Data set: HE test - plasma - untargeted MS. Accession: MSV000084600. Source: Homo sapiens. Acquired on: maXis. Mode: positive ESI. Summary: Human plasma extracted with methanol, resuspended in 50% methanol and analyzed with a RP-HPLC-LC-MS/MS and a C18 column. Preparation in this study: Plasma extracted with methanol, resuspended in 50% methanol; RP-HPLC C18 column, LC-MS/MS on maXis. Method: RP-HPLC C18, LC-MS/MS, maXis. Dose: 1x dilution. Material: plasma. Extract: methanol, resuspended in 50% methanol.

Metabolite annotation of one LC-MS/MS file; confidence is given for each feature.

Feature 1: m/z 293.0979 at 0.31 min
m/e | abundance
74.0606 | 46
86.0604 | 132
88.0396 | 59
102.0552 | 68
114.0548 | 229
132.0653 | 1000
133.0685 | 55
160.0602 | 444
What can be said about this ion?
[M+H]+, C10H16N2O8, O=C(O)CN(CCN(CC(=O)O)CC(=O)O)CC(=O)O, EDTA [level 2] Isomers are not excluded.
Peaks: m/z 160.0602 C6H10NO4+ (piece *CCN(CC(=O)O)CC(=O)O); m/z 132.0653 C5H10NO3+; m/z 114.0548 C5H8NO2+; m/z 102.0552 C4H8NO2+; m/z 88.0396 C3H6NO2+; m/z 86.0604 C4H8NO+; m/z 74.0606 C3H8NO+

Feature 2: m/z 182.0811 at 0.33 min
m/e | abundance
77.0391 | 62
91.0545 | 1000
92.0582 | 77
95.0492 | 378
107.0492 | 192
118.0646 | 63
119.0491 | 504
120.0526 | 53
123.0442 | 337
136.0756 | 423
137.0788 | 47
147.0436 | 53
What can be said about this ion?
Putatively Tyrosine (C9H11NO3, [M+H]+): NC(Cc1ccc(O)cc1)C(=O)O.
Peaks: m/z 147.0436 C9H7O2+ loss of H2O + NH3; m/z 136.0756 C8H10NO+ tyrosine immonium; m/z 119.0491 C8H7O+ loss of CH5NO2; m/z 118.0646 C8H8N+ loss of CH2O2 + H2O; m/z 107.0492 C7H7O+ hydroxybenzyl; m/z 95.0492 C6H7O+ (piece *c1ccc(O)cc1); m/z 91.0545 C7H7+ benzyl/tropylium; m/z 77.0391 C6H5+ phenyl

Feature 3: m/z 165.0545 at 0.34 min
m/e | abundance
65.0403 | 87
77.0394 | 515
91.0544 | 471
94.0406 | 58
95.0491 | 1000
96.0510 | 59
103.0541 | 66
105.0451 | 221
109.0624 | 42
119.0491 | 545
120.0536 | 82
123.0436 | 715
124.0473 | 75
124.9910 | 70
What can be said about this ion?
Ion formula C9H9O3+; adduct and structure open.
Peaks: m/z 119.0491 C8H7O+ loss of CH2O2; m/z 103.0541 C8H7+ loss of CH2O3; m/z 95.0491 C6H7O+ loss of C3H2O2; m/z 91.0544 C7H7+ loss of C2H2O3; m/z 77.0394 C6H5+ loss of C3H4O3

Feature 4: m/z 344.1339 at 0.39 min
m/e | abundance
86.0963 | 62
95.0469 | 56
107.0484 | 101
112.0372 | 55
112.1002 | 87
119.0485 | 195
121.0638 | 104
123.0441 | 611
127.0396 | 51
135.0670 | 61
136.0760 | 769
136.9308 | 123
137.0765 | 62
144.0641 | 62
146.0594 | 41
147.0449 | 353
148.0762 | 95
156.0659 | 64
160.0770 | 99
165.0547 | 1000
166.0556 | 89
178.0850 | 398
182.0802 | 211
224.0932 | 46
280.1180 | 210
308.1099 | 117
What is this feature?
Ion C15H22NO8+, likely [M+H]+ of C15H21NO8; structure open.
Peaks: m/z 280.1180 C14H18NO5+ loss of CH2O2 + H2O; m/z 182.0802 C9H12NO3+; m/z 165.0547 C9H9O3+; m/z 156.0659 C7H10NO3+; m/z 148.0762 C9H10NO+; m/z 147.0449 C9H7O2+; m/z 146.0594 C9H8NO+; m/z 136.0760 C8H10NO+; m/z 127.0396 C6H7O3+; m/z 119.0485 C8H7O+; m/z 107.0484 C7H7O+; m/z 86.0963 C5H12N+
Ranked candidates for C15H21NO8 [M+H]+: 10% O=C(O)C(Cc1ccc(O)cc1)NC1OC(CO)C(O)C(O)C1O; 8% N-Fructosyl tyrosine, O=C(O)C(Cc1ccc(O)cc1)NCC1(O)OC(CO)C(O)C1O; 8% N-(1-deoxy-fructopyranos-1-yl)-tyrosine betaine, O=C(O)C(Cc1ccc(O)cc1)NCC1(O)OCC(O)C(O)C1O; 5% O=C(O)C(Cc1ccc(O)cc1)NC1(CO)OC(CO)C(O)C1O; 3% O=CC(NC(Cc1ccc(O)cc1)C(=O)O)C(O)C(O)C(O)CO (in silico); 66% none of these

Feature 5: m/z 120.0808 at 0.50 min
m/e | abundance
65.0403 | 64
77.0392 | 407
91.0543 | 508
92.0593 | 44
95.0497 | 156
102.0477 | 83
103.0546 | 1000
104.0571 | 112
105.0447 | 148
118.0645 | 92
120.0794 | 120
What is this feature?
Ion formula C8H10N+; adduct and structure open.
Peaks: m/z 120.0794 C8H10N+ (precursor); m/z 103.0546 C8H7+ loss of NH3; m/z 91.0543 C7H7+ loss of CH3N; m/z 77.0392 C6H5+ loss of C2H5N

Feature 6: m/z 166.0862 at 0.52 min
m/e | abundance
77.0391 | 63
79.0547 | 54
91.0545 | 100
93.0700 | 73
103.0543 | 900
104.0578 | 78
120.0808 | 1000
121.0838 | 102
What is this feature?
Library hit: Phenylalanine; C9H11NO2; [M+H]+; NC(Cc1ccccc1)C(=O)O. Regioisomers cannot be ruled out by MS2.
Peaks: m/z 120.0808 C8H10N+ phenylalanine immonium; m/z 103.0543 C8H7+ loss of CH5NO2; m/z 93.0700 C7H9+ (piece *Cc1ccccc1); m/z 91.0545 C7H7+ benzyl/tropylium; m/z 79.0547 C6H7+ (piece *c1ccccc1)

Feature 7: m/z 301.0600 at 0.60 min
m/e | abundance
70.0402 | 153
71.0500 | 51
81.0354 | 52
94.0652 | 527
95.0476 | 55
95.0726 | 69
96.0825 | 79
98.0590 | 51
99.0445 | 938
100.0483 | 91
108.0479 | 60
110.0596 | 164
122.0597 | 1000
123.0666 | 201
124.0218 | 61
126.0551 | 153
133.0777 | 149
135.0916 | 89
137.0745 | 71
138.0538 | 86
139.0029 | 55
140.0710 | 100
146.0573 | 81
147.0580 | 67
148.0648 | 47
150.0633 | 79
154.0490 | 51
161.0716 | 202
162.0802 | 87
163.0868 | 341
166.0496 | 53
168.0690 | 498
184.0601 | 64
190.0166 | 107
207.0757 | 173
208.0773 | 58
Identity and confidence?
Tentative: Tazobactam (C10H12N4O5S, [M+H]+), CC1(Cn2ccnn2)C(C(=O)O)N2C(=O)CC2S1(=O)=O, or a close isomer.
Peaks: m/z 207.0757 C10H11N2O3+ loss of H2N2O2S; m/z 190.0166 C6H8NO4S+; m/z 166.0496 C8H8NO3+; m/z 163.0868 C9H11N2O+; m/z 161.0716 C9H9N2O+; m/z 140.0710 C7H10NO2+; m/z 135.0916 C8H11N2+; m/z 126.0551 C6H8NO2+; m/z 124.0218 C6H6NS+; m/z 122.0597 C7H8NO+; m/z 110.0596 C6H8NO+; m/z 99.0445 C5H7O2+; m/z 94.0652 C6H8N+; m/z 71.0500 C4H7O+

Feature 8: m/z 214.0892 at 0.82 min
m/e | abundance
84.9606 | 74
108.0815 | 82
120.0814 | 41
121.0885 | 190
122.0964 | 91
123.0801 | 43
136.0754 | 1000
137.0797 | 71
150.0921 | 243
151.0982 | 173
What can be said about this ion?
Ion C10H16NO2S+, likely [M+H]+ of C10H15NO2S; structure open.
Peaks: m/z 151.0982 C9H13NO+•; m/z 150.0921 C9H12NO+ loss of CH4OS; m/z 136.0754 C8H10NO+ loss of C2H6OS; m/z 122.0964 C8H12N+ loss of C2H4O2S; m/z 121.0885 C8H11N+•; m/z 120.0814 C8H10N+ loss of C2H6O2S; m/z 108.0815 C7H10N+
Ranked candidates for C10H15NO2S [M+H]+: 36% 4-methoxy-3,5-dimethyl-2-(methylsulfinylmethyl)pyridine, COc1c(C)cnc(CS(C)=O)c1C; 64% none of these

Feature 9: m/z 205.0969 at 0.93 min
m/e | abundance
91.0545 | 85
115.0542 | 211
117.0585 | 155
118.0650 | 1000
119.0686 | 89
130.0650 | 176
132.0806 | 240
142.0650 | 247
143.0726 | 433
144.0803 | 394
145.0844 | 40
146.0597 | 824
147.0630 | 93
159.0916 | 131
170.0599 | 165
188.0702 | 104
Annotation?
[M+H]+ of Tryptophan (C11H12N2O2); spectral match. O=C(O)C(N)Cc1c[nH]c2ccccc12 Isomers are not excluded.
Peaks: m/z 188.0702 C11H10NO2+ loss of NH3; m/z 170.0599 C11H8NO+ loss of H2O + NH3; m/z 159.0916 C10H11N2+ tryptophan immonium; m/z 146.0597 C9H8NO+ loss of C2H5NO; m/z 144.0803 C10H10N+ loss of CH3NO2; m/z 143.0726 C10H9N+•; m/z 142.0650 C10H8N+ loss of CH5NO2; m/z 132.0806 C9H10N+ (piece *Cc1c[nH]c2ccccc12); m/z 130.0650 C9H8N+ indolylmethyl (quinolinium); m/z 118.0650 C8H8N+ (piece *c1c[nH]c2ccccc12); m/z 115.0542 C9H7+ loss of C2H6N2O2; m/z 91.0545 C7H7+

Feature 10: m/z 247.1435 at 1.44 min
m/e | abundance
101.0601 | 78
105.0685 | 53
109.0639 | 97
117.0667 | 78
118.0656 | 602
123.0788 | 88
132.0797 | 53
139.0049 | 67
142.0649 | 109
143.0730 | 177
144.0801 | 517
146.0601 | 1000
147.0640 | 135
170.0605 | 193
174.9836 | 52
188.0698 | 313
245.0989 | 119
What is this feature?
Ion formula C14H19N2O2+; adduct and structure open.
Peaks: m/z 188.0698 C11H10NO2+ loss of C3H9N; m/z 170.0605 C11H8NO+ loss of C3H11NO; m/z 146.0601 C9H8NO+; m/z 144.0801 C10H10N+; m/z 143.0730 C10H9N+•; m/z 142.0649 C10H8N+; m/z 118.0656 C8H8N+; m/z 117.0667 C4H9N2O2+; m/z 109.0639 C7H9O+; m/z 101.0601 C5H9O2+

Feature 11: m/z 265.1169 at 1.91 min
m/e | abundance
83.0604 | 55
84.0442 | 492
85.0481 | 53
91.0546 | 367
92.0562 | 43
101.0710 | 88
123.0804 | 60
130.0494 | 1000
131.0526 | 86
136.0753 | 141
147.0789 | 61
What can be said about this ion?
C13H16N2O4, seen as [M+H]+; assigned to Phenylacetylglutamine, NC(=O)CCC(NC(=O)Cc1ccccc1)C(=O)O.
Peaks: m/z 136.0753 C8H10NO+ (piece *NC(=O)Cc1ccccc1); m/z 130.0494 C5H8NO3+ (piece *C(CCC(N)=O)C(=O)O); m/z 101.0710 C4H9N2O+; m/z 91.0546 C7H7+ benzyl/tropylium; m/z 84.0442 C4H6NO+; m/z 83.0604 C4H7N2+
Ranked candidates for C13H16N2O4 [M+H]+: 94% Phenylacetylglutamine, NC(=O)CCC(NC(=O)Cc1ccccc1)C(=O)O; 6% none of these

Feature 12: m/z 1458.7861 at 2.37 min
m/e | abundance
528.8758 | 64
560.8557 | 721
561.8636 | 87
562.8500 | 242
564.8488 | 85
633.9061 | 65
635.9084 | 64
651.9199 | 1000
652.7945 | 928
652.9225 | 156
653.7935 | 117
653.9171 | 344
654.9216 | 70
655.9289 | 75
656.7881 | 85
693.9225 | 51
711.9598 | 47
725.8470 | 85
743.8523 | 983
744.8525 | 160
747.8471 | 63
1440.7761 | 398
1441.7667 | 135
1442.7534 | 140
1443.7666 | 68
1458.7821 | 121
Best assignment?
No confident match or formula.

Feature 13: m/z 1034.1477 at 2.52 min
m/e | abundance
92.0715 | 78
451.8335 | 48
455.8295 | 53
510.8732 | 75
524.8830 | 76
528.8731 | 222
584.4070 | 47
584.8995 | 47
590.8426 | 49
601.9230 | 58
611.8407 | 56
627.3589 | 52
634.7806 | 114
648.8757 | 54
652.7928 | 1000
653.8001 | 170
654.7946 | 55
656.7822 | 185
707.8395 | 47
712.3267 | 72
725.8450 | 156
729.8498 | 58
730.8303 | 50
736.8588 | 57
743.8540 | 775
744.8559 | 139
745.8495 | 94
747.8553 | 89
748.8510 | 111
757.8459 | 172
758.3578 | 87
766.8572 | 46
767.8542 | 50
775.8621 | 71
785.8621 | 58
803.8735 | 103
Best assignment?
No annotation.

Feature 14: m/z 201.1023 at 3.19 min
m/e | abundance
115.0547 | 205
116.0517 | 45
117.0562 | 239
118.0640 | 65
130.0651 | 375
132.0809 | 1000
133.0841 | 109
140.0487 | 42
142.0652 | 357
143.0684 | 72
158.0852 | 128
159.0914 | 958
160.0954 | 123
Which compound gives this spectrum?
Ion formula C12H13N2O+; adduct and structure open.
Peaks: m/z 159.0914 C10H11N2+ loss of C2H2O; m/z 142.0652 C10H8N+ loss of C2H5NO; m/z 140.0487 C10H6N+ loss of C2H7NO; m/z 132.0809 C9H10N+ loss of C3H3NO; m/z 130.0651 C9H8N+ loss of C3H5NO; m/z 115.0547 C9H7+ loss of C3H6N2O

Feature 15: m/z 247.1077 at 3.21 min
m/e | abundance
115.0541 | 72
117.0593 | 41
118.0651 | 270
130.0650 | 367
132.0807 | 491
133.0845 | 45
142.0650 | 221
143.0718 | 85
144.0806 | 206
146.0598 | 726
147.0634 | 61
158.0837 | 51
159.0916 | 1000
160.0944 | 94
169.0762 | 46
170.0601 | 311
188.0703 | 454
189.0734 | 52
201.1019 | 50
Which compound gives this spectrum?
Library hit: N-Acetyltryptophan; C13H14N2O3; [M+H]+; CC(O)=NC(Cc1c[nH]c2ccccc12)C(=O)O.
Peaks: m/z 201.1019 C12H13N2O+ loss of CH2O2; m/z 188.0703 C11H10NO2+ (piece *C(Cc1c[nH]c2ccccc12)C(=O)O); m/z 170.0601 C11H8NO+ loss of C2H7NO2; m/z 169.0762 C11H9N2+ loss of C2H6O3; m/z 159.0916 C10H11N2+ tryptophan immonium; m/z 146.0598 C9H8NO+; m/z 144.0806 C10H10N+; m/z 142.0650 C10H8N+; m/z 132.0807 C9H10N+ (piece *Cc1c[nH]c2ccccc12); m/z 130.0650 C9H8N+ indolylmethyl (quinolinium); m/z 118.0651 C8H8N+ (piece *c1c[nH]c2ccccc12); m/z 115.0541 C9H7+

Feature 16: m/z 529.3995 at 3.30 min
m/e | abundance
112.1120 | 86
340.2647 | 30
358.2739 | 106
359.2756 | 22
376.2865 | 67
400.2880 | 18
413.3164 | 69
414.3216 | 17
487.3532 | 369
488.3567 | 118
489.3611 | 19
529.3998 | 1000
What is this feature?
C32H53N2O4, seen as [M]+; assigned to Rocuronium, C=CC[N+]1(C2CC3C4CCC5CC(O)C(N6CCOCC6)CC5(C)C4CCC3(C)C2OC(C)=O)CCCC1. Likely class: Steroids and steroid derivatives.
Peaks: m/z 529.3998 C32H53N2O4+ (precursor); m/z 487.3532 C29H47N2O4+ loss of C3H6; m/z 413.3164 C26H41N2O2+; m/z 358.2739 C23H36NO2+; m/z 112.1120 C7H14N+
Ranked candidates for C32H53N2O4 [M]+: 94% Rocuronium, C=CC[N+]1(C2CC3C4CCC5CC(O)C(N6CCOCC6)CC5(C)C4CCC3(C)C2OC(C)=O)CCCC1; 6% none of these

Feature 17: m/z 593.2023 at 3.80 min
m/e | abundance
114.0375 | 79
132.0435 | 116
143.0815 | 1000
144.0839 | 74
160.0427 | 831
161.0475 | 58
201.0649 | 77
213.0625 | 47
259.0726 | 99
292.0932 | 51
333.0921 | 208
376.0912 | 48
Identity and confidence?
Ion C25H33N6O9S+, likely [M+H]+ of C25H32N6O9S; structure open.
Peaks: m/z 376.0912 C12H18N5O7S+; m/z 333.0921 C12H17N2O9+; m/z 292.0932 C13H14N3O5+; m/z 213.0625 C7H9N4O4+; m/z 160.0427 C6H10NO2S+; m/z 143.0815 C6H11N2O2+; m/z 132.0435 C8H6NO+; m/z 114.0375 C5H8NS+
Ranked candidates for C25H32N6O9S [M+H]+: 21% CCN1CCN(C(=O)NC(C(=O)NC(C(=O)NCC(=O)O)C2NC(C(=O)O)C(C)(C)S2)c2ccccc2)C(=O)C1=O (in silico); 79% none of these

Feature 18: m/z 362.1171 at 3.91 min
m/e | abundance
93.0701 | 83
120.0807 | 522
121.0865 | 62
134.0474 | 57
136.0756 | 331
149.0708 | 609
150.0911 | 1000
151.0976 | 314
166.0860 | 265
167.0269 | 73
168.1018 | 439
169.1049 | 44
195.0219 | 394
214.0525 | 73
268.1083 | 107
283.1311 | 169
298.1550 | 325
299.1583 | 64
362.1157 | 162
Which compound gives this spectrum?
Formula C17H19N3O4S, ion [M+H]+. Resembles Omeprazole sulfone (COc1ccc2[nH]c(S(=O)(=O)Cc3ncc(C)c(OC)c3C)nc2c1) but not peak for peak; possibly an isomer.
Peaks: m/z 362.1157 C17H20N3O4S+ (precursor); m/z 298.1550 C17H20N3O2+ loss of O2S; m/z 283.1311 C16H17N3O2+•; m/z 195.0219 C8H7N2O2S+; m/z 168.1018 C9H14NO2+; m/z 166.0860 C9H12NO2+; m/z 150.0911 C9H12NO+; m/z 149.0708 C8H9N2O+; m/z 136.0756 C8H10NO+; m/z 120.0807 C8H10N+; m/z 93.0701 C7H9+
